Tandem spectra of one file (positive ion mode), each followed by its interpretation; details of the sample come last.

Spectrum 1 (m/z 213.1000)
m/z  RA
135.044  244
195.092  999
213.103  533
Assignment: Not annotated. Retention 13.2 min.

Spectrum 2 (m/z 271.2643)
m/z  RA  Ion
57.071  472  C4H9+
69.071  197  C5H9+
71.086  298  C5H11+
83.086  193  C6H11+
85.102  139  C6H13+
95.086  89  C7H11+
97.102  152  C7H13+
103.076  346  C5H11O2+
117.091  217  C6H13O2+
271.263  999  C17H35O2+ (precursor)
Assignment: Ion C17H35O2+, likely [M+H]+ of C17H34O2; structure open. Likely class: Fatty Acyls. Confidence 0.99. Retention 13.2 min.
Ranked candidates for C17H34O2 [M+H]+: Methyl hexadecanoate, CCCCCCCCCCCCCCCC(=O)OC: 0.38; other: 0.62

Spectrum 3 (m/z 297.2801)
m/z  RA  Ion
57.071  924  C4H9+
69.071  991  C5H9+
81.071  843  C6H9+
83.086  957  C6H11+
95.086  888  C7H11+
97.102  999  C7H13+
109.102  794  C8H13+
121.102  949  C9H13+
149.132  963  C11H17+
247.242  982
Assignment: Composition C19H37O2+; not identified further. Confidence 1.00. Retention 13.3 min.

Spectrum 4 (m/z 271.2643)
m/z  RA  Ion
55.055  100  C4H7+
57.071  487  C4H9+
69.071  189  C5H9+
71.087  321  C5H11+
83.086  181  C6H11+
85.102  148  C6H13+
97.102  135  C7H13+
103.076  406  C5H11O2+
117.091  190  C6H13O2+
271.263  999  C17H35O2+ (precursor)
Assignment: Ion C17H35O2+, likely [M+H]+ of C17H34O2; structure open. Likely class: Fatty Acyls. Confidence 0.99. Retention 13.3 min.
Ranked candidates for C17H34O2 [M+H]+: Methyl hexadecanoate, CCCCCCCCCCCCCCCC(=O)OC: 0.38; other: 0.62

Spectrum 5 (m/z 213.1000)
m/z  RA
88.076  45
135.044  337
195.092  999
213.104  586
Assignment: Unassigned. Retention 13.3 min.

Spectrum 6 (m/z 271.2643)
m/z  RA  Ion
55.055  96  C4H7+
57.071  520  C4H9+
69.071  222  C5H9+
71.087  313  C5H11+
83.086  200  C6H11+
85.102  153  C6H13+
97.102  136  C7H13+
103.076  380  C5H11O2+
117.091  189  C6H13O2+
271.263  999  C17H35O2+ (precursor)
Assignment: Ion C17H35O2+, likely [M+H]+ of C17H34O2; structure open. Likely class: Fatty Acyls. Confidence 0.99. Retention 13.3 min.
Ranked candidates for C17H34O2 [M+H]+: Methyl hexadecanoate, CCCCCCCCCCCCCCCC(=O)OC: 0.38; other: 0.62

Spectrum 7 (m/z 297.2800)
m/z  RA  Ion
57.071  874  C4H9+
69.071  848  C5H9+
81.071  782  C6H9+
83.086  999  C6H11+
97.102  959  C7H13+
109.102  619  C8H13+
121.102  785  C9H13+
135.117  759  C10H15+
149.133  755  C11H17+
247.243  985  C18H31+ (CH6O2 lost)
Assignment: Composition C19H37O2+; not identified further. Confidence 1.00. Retention 13.3 min.

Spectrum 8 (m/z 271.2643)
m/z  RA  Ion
55.055  113  C4H7+
57.071  520  C4H9+
69.071  190  C5H9+
71.087  323  C5H11+
83.086  189  C6H11+
85.102  151  C6H13+
97.102  141  C7H13+
103.076  402  C5H11O2+
117.092  218  C6H13O2+
271.263  999  C17H35O2+ (precursor)
Assignment: Ion C17H35O2+, likely [M+H]+ of C17H34O2; structure open. Likely class: Fatty Acyls. Confidence 0.99. Retention 13.3 min.
Ranked candidates for C17H34O2 [M+H]+: Methyl hexadecanoate, CCCCCCCCCCCCCCCC(=O)OC: 0.38; other: 0.62

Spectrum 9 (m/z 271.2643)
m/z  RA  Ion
55.055  115  C4H7+
57.071  475  C4H9+
69.071  220  C5H9+
71.086  329  C5H11+
83.086  184  C6H11+
85.102  153  C6H13+
97.102  106  C7H13+
103.076  385  C5H11O2+
117.091  242  C6H13O2+
271.263  999  C17H35O2+ (precursor)
Assignment: Ion C17H35O2+, likely [M+H]+ of C17H34O2; structure open. Likely class: Fatty Acyls. Confidence 0.99. Retention 13.4 min.
Ranked candidates for C17H34O2 [M+H]+: Methyl hexadecanoate, CCCCCCCCCCCCCCCC(=O)OC: 0.38; other: 0.62

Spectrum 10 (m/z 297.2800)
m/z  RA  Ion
57.071  869  C4H9+
69.071  793  C5H9+
81.071  679  C6H9+
83.086  999  C6H11+
95.086  852  C7H11+
97.102  783  C7H13+
121.102  833  C9H13+
135.117  902  C10H15+
149.133  652  C11H17+
247.242  890
Assignment: Composition C19H37O2+; not identified further. Confidence 1.00. Retention 13.4 min.

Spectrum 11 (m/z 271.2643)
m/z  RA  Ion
55.055  105  C4H7+
57.071  452  C4H9+
69.071  212  C5H9+
71.087  323  C5H11+
83.086  161  C6H11+
85.102  140  C6H13+
97.102  153  C7H13+
103.076  380  C5H11O2+
117.091  210  C6H13O2+
271.263  999  C17H35O2+ (precursor)
Assignment: Ion C17H35O2+, likely [M+H]+ of C17H34O2; structure open. Likely class: Fatty Acyls. Confidence 0.99. Retention 13.4 min.
Ranked candidates for C17H34O2 [M+H]+: Methyl hexadecanoate, CCCCCCCCCCCCCCCC(=O)OC: 0.38; other: 0.62

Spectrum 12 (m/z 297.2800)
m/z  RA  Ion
57.071  685  C4H9+
69.071  821  C5H9+
81.071  523  C6H9+
83.086  715  C6H11+
95.086  672  C7H11+
97.102  676  C7H13+
109.102  565  C8H13+
121.102  693  C9H13+
135.117  999  C10H15+
247.243  943  C18H31+ (CH6O2 lost)
Assignment: Composition C19H37O2+; not identified further. Likely class: Fatty Acyls. Confidence 1.00. Retention 13.4 min.

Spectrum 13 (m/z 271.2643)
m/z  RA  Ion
55.055  111  C4H7+
57.071  521  C4H9+
69.071  192  C5H9+
71.086  311  C5H11+
83.086  180  C6H11+
85.102  165  C6H13+
97.102  128  C7H13+
103.076  407  C5H11O2+
117.091  205  C6H13O2+
271.263  999  C17H35O2+ (precursor)
Assignment: Ion C17H35O2+, likely [M+H]+ of C17H34O2; structure open. Likely class: Fatty Acyls. Confidence 0.99. Retention 13.4 min.
Ranked candidates for C17H34O2 [M+H]+: Methyl hexadecanoate, CCCCCCCCCCCCCCCC(=O)OC: 0.38; other: 0.62

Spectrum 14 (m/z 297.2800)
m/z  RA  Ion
57.071  594  C4H9+
69.071  586  C5H9+
71.087  588  C5H11+
83.086  784  C6H11+
95.086  576  C7H11+
97.102  999  C7H13+
121.102  552  C9H13+
135.117  864  C10H15+
149.133  522  C11H17+
247.242  803
Assignment: Composition C19H37O2+; not identified further. Confidence 1.00. Retention 13.4 min.

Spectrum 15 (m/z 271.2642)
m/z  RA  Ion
55.055  111  C4H7+
57.071  482  C4H9+
69.071  189  C5H9+
71.087  285  C5H11+
83.086  180  C6H11+
85.102  170  C6H13+
97.102  120  C7H13+
103.076  359  C5H11O2+
117.091  205  C6H13O2+
271.263  999  C17H35O2+ (precursor)
Assignment: Ion C17H35O2+, likely [M+H]+ of C17H34O2; structure open. Confidence 0.99. Retention 13.4 min.
Ranked candidates for C17H34O2 [M+H]+: Methyl hexadecanoate, CCCCCCCCCCCCCCCC(=O)OC: 0.38; other: 0.62

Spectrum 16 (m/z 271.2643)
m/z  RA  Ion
55.055  102  C4H7+
57.071  554  C4H9+
69.071  212  C5H9+
71.087  309  C5H11+
83.086  190  C6H11+
85.102  168  C6H13+
97.102  156  C7H13+
103.076  396  C5H11O2+
117.091  220  C6H13O2+
271.263  999  C17H35O2+ (precursor)
Assignment: Ion C17H35O2+, likely [M+H]+ of C17H34O2; structure open. Likely class: Fatty Acyls. Confidence 0.99. Retention 13.5 min.
Ranked candidates for C17H34O2 [M+H]+: Methyl hexadecanoate, CCCCCCCCCCCCCCCC(=O)OC: 0.38; other: 0.62

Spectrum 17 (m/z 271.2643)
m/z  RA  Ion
55.055  103  C4H7+
57.071  455  C4H9+
69.071  221  C5H9+
71.087  292  C5H11+
83.086  173  C6H11+
85.102  158  C6H13+
97.102  111  C7H13+
103.076  400  C5H11O2+
117.092  216  C6H13O2+
271.263  999  C17H35O2+ (precursor)
Assignment: Ion C17H35O2+, likely [M+H]+ of C17H34O2; structure open. Likely class: Fatty Acyls. Confidence 0.99. Retention 13.5 min.
Ranked candidates for C17H34O2 [M+H]+: Methyl hexadecanoate, CCCCCCCCCCCCCCCC(=O)OC: 0.38; other: 0.62

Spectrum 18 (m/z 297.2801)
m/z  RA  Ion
69.071  917  C5H9+
81.071  999  C6H9+
83.086  901  C6H11+
95.086  890  C7H11+
97.102  789  C7H13+
109.102  655  C8H13+
111.117  586  C8H15+
121.102  812  C9H13+
135.117  965  C10H15+
247.242  883
Assignment: Composition C19H37O2+; not identified further. Likely class: Fatty Acyls. Confidence 1.00. Retention 13.5 min.

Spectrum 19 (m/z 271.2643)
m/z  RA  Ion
55.055  107  C4H7+
57.071  493  C4H9+
69.071  196  C5H9+
71.087  301  C5H11+
83.086  187  C6H11+
85.102  154  C6H13+
97.102  117  C7H13+
103.076  362  C5H11O2+
117.092  235  C6H13O2+
271.263  999  C17H35O2+ (precursor)
Assignment: Ion C17H35O2+, likely [M+H]+ of C17H34O2; structure open. Likely class: Fatty Acyls. Confidence 0.99. Retention 13.5 min.
Ranked candidates for C17H34O2 [M+H]+: Methyl hexadecanoate, CCCCCCCCCCCCCCCC(=O)OC: 0.38; other: 0.62

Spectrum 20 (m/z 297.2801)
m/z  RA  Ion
57.071  722  C4H9+
69.071  991  C5H9+
81.071  782  C6H9+
83.086  875  C6H11+
95.086  651  C7H11+
97.102  999  C7H13+
121.102  722  C9H13+
135.117  956  C10H15+
149.133  601  C11H17+
247.242  898
Assignment: Composition C19H37O2+; not identified further. Likely class: Fatty Acyls. Confidence 1.00. Retention 13.5 min.

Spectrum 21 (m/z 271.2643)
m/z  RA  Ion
55.055  102  C4H7+
57.071  460  C4H9+
69.071  176  C5H9+
71.087  275  C5H11+
83.086  182  C6H11+
85.102  143  C6H13+
97.102  152  C7H13+
103.076  390  C5H11O2+
117.091  220  C6H13O2+
271.263  999  C17H35O2+ (precursor)
Assignment: Ion C17H35O2+, likely [M+H]+ of C17H34O2; structure open. Likely class: Fatty Acyls. Confidence 0.99. Retention 13.5 min.
Ranked candidates for C17H34O2 [M+H]+: Methyl hexadecanoate, CCCCCCCCCCCCCCCC(=O)OC: 0.38; other: 0.62

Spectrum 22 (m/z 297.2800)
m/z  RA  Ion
57.071  604  C4H9+
69.071  780  C5H9+
81.071  535  C6H9+
83.086  999  C6H11+
95.086  800  C7H11+
97.102  830  C7H13+
121.102  542  C9H13+
135.117  824  C10H15+
149.133  624  C11H17+
247.243  610  C18H31+ (CH6O2 lost)
Assignment: Composition C19H37O2+; not identified further. Likely class: Fatty Acyls. Confidence 1.00. Retention 13.5 min.

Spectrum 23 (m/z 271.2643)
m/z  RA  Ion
55.055  107  C4H7+
57.071  489  C4H9+
69.071  255  C5H9+
71.087  308  C5H11+
83.086  221  C6H11+
85.102  147  C6H13+
97.102  140  C7H13+
103.076  391  C5H11O2+
117.091  239  C6H13O2+
271.263  999  C17H35O2+ (precursor)
Assignment: Ion C17H35O2+, likely [M+H]+ of C17H34O2; structure open. Likely class: Fatty Acyls. Confidence 0.99. Retention 13.6 min.
Ranked candidates for C17H34O2 [M+H]+: Methyl hexadecanoate, CCCCCCCCCCCCCCCC(=O)OC: 0.38; other: 0.62

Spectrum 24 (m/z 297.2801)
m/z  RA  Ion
57.071  715  C4H9+
69.071  845  C5H9+
81.071  703  C6H9+
83.086  999  C6H11+
95.086  722  C7H11+
97.102  820  C7H13+
121.102  723  C9H13+
135.117  813  C10H15+
149.133  659  C11H17+
247.243  618  C18H31+ (CH6O2 lost)
Assignment: Composition C19H37O2+; not identified further. Confidence 1.00. Retention 13.6 min.

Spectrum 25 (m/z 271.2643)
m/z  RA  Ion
55.055  111  C4H7+
57.071  487  C4H9+
69.071  205  C5H9+
71.086  304  C5H11+
83.086  182  C6H11+
85.102  128  C6H13+
97.102  116  C7H13+
103.076  305  C5H11O2+
117.091  224  C6H13O2+
271.263  999  C17H35O2+ (precursor)
Assignment: Ion C17H35O2+, likely [M+H]+ of C17H34O2; structure open. Confidence 0.99. Retention 13.6 min.
Ranked candidates for C17H34O2 [M+H]+: Methyl hexadecanoate, CCCCCCCCCCCCCCCC(=O)OC: 0.38; other: 0.62

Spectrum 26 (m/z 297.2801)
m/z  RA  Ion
69.071  848  C5H9+
81.071  785  C6H9+
83.086  999  C6H11+
95.087  737  C7H11+
97.102  675  C7H13+
109.102  615  C8H13+
121.102  574  C9H13+
135.117  955  C10H15+
149.133  564  C11H17+
247.243  790  C18H31+ (CH6O2 lost)
Assignment: Composition C19H37O2+; not identified further. Likely class: Fatty Acyls. Confidence 1.00. Retention 13.6 min.

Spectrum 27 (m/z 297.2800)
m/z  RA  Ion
57.071  717  C4H9+
69.071  962  C5H9+
83.086  779  C6H11+
95.086  783  C7H11+
97.102  752  C7H13+
109.102  662  C8H13+
121.102  999  C9H13+
135.117  917  C10H15+
149.133  703  C11H17+
247.242  942
Assignment: Composition C19H37O2+; not identified further. Likely class: Fatty Acyls. Confidence 1.00. Retention 13.6 min.

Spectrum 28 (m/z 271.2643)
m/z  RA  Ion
55.055  123  C4H7+
57.071  547  C4H9+
69.071  235  C5H9+
71.087  342  C5H11+
83.086  237  C6H11+
85.102  195  C6H13+
97.102  155  C7H13+
103.076  411  C5H11O2+
117.091  234  C6H13O2+
271.263  999  C17H35O2+ (precursor)
Assignment: Ion C17H35O2+, likely [M+H]+ of C17H34O2; structure open. Likely class: Fatty Acyls. Confidence 0.99. Retention 13.7 min.
Ranked candidates for C17H34O2 [M+H]+: Methyl hexadecanoate, CCCCCCCCCCCCCCCC(=O)OC: 0.38; other: 0.62

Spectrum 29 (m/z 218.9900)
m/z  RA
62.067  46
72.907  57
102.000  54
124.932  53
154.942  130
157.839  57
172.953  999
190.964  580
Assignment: No annotation. Retention 13.7 min.

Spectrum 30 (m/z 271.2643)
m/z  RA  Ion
55.055  116  C4H7+
57.071  561  C4H9+
69.071  200  C5H9+
71.086  313  C5H11+
83.086  183  C6H11+
85.102  156  C6H13+
97.102  135  C7H13+
103.076  381  C5H11O2+
117.091  198  C6H13O2+
271.263  999  C17H35O2+ (precursor)
Assignment: Ion C17H35O2+, likely [M+H]+ of C17H34O2; structure open. Likely class: Fatty Acyls. Confidence 0.99. Retention 13.7 min.
Ranked candidates for C17H34O2 [M+H]+: Methyl hexadecanoate, CCCCCCCCCCCCCCCC(=O)OC: 0.38; other: 0.62

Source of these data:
Organism or sample type: Streptomyces coelicolor
Mass spectrometer: Diones UltiMate 3000
Preparation in this study: Crude extracts of Streptomyces coelicolor analysed by UPLC-MS/MS on a Dionex UltiMate 3000 system.
Dataset: Streptomyces data August 2019
Keywords: Streptomyces
